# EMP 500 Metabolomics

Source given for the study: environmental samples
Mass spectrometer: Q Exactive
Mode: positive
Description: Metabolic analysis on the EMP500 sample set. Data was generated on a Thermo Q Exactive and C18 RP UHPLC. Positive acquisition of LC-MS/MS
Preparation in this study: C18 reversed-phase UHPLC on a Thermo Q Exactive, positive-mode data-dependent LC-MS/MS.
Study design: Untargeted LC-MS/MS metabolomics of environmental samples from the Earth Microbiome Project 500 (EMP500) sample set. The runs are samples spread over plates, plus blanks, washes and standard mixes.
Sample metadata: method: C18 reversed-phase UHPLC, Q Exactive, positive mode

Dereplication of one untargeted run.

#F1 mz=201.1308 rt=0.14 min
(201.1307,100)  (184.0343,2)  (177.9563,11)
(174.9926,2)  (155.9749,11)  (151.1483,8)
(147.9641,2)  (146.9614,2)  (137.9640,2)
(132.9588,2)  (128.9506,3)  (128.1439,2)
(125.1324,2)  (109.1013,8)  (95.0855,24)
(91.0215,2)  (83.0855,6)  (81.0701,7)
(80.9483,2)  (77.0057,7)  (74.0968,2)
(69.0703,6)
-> Main product ions: 151.1483 C11H19+, 95.0855 C7H11+. Composition C11H21OS+; not identified further.

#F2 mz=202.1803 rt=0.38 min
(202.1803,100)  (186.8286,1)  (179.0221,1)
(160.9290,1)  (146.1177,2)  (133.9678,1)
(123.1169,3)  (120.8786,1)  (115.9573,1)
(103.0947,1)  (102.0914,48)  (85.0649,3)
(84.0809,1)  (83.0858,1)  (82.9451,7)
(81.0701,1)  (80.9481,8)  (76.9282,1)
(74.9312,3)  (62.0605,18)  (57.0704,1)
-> Main product ions: 102.0914 C5H12NO+, 85.0649 C5H9O+, 62.0605 C2H8NO+. Formula C11H23NO2, ion [M+H]+. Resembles 4-Hydroxy-1-(2-hydroxyethyl)-2,2,6,6-tetramethylpiperidine (CC1(C)CC(O)CC(C)(C)N1CCO) but not peak for peak; possibly an isomer.

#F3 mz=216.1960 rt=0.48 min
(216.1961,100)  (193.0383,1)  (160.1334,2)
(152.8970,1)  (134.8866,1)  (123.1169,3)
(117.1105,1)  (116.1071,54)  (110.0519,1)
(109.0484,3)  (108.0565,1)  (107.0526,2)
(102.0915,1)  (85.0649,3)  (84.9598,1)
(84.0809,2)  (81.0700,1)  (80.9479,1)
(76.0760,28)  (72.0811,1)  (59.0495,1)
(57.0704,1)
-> Assigned ions: 123.1169 C9H15+, 116.1071 C6H14NO+, 85.0649 C5H9O+, 76.0760 C3H10NO+. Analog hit: 4-Hydroxy-1-(2-hydroxyethyl)-2,2,6,6-tetramethylpiperidine | CC1(C)CC(O)CC(C)(C)N1CCO | [M+H]+ | delta +14.0157 | +CH2. 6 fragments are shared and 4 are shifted. So [M+H]+ of C12H25NO2. The scaffold is a hypothesis.

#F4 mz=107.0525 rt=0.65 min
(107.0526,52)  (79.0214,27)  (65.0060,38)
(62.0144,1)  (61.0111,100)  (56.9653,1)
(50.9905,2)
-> Fragments: 79.0214 C2H7OS+, 65.0060 CH5OS+, 61.0111 C2H5S+. C4H11OS+; most likely C4H10OS as [M+H]+. No structure assigned.
Chance of each structure for C4H10OS [M+H]+: Diethyl sulfoxide, CCS(=O)CC, p=0.31; C=[SH](=O)CCC, p=0.04; not listed, p=0.65

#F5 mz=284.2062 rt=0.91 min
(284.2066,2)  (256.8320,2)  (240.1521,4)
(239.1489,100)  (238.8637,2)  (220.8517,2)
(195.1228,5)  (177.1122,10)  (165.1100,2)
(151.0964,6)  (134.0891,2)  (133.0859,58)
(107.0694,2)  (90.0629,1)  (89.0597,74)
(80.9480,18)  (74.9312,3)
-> Main product ions: 239.1489 C10H23O6+, 151.0964 C6H15O4+, 133.0859 C6H13O3+, 89.0597 C4H9O2+. C12H30NO6+; most likely C12H26O6 as [M+NH4]+. No structure assigned.
Chance of each structure for C12H26O6 [M+NH4]+: 3,6,9,12,15-Pentaoxaheptadecan-1-ol, CCOCCOCCOCCOCCOCCO, p=0.54; not listed, p=0.46

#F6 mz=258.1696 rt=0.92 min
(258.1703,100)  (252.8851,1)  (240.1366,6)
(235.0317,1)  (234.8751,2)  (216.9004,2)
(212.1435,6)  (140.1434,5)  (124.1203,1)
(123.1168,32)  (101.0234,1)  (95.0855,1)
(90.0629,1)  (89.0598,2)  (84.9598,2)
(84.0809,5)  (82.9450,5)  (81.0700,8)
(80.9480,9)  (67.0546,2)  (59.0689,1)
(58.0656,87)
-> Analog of 2,2,6,6-Tetramethyl-4-piperidinyl methacrylate (C=C(C)C(=O)OC1CC(C)(C)NC(C)(C)C1); mass difference +31.9898, +O2. 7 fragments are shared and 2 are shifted. Formula C13H23NO4, [M+H]+. Reads as two more oxygens. The link is tentative.

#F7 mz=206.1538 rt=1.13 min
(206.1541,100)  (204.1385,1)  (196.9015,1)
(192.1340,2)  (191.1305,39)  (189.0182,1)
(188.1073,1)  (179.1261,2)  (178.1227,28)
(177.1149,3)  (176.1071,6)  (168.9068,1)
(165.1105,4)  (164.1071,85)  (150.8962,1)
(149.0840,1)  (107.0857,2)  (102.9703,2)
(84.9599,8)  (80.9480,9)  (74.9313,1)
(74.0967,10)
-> Assigned ions: 178.1227 C11H16NO+, 176.1071 C11H14NO+, 164.1071 C10H14NO+, 74.0967 C4H12N+. C13H20NO+; most likely C13H19NO as [M+H]+. No structure assigned.

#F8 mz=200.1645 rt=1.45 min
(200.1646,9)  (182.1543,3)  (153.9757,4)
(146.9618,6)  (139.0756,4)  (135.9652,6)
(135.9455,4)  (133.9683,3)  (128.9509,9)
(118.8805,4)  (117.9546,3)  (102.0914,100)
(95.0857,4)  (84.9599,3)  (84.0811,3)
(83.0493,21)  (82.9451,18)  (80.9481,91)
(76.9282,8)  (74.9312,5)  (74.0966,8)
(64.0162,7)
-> Peaks explained: 102.0914 C5H12NO+, 83.0493 C5H7O+, 74.0966 C4H12N+. Composition C11H22NO2+; not identified further.

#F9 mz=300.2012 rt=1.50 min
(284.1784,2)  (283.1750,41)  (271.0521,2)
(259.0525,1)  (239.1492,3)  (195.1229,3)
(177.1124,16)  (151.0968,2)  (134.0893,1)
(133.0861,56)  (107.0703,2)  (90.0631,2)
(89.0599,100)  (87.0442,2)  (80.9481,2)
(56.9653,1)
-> Fragments: 283.1750 C12H27O7+, 133.0861 C6H13O3+, 89.0599 C4H9O2+. Best structure, with high confidence: Hexaethylene glycol, OCCOCCOCCOCCOCCOCCO (C12H26O7, [M+NH4]+).
Chance of each structure for C12H26O7 [M+NH4]+: Hexaethylene glycol, OCCOCCOCCOCCOCCOCCO, p=0.95; not listed, p=0.05

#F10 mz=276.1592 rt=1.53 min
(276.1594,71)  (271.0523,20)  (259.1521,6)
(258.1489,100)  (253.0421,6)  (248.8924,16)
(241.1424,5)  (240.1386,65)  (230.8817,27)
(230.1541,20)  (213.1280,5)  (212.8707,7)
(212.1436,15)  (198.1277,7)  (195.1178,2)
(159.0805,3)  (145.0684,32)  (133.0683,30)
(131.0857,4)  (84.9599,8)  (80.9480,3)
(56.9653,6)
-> Main product ions: 258.1489 C16H20NO2+, 240.1386 C16H18NO+, 230.1541 C15H20NO+. C16H22NO3+; most likely C16H21NO3 as [M+H]+. No structure assigned.

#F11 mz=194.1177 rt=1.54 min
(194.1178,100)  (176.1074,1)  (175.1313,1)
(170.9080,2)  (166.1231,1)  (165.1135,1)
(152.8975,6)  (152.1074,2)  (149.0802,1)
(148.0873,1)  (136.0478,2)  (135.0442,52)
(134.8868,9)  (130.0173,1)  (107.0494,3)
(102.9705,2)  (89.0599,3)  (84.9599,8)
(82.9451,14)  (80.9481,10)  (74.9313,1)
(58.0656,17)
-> Fragments: 135.0442 C8H7O2+, 107.0494 C7H7O+, 58.0656 C3H8N+. C11H16NO2+; most likely C11H15NO2 as [M+H]+. No structure assigned.

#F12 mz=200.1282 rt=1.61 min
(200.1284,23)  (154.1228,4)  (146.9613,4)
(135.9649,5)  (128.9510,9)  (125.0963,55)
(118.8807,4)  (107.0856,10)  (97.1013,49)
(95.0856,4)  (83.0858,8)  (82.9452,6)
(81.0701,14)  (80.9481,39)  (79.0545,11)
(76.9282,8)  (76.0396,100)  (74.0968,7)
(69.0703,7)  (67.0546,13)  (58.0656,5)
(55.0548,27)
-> Main product ions: 125.0963 C8H13O+, 97.1013 C7H13+, 81.0701 C6H9+, 76.0396 C2H6NO2+, 67.0546 C5H7+, 55.0548 C4H7+. Composition C10H18NO3+; not identified further. Class: Carboxylic acids and derivatives.
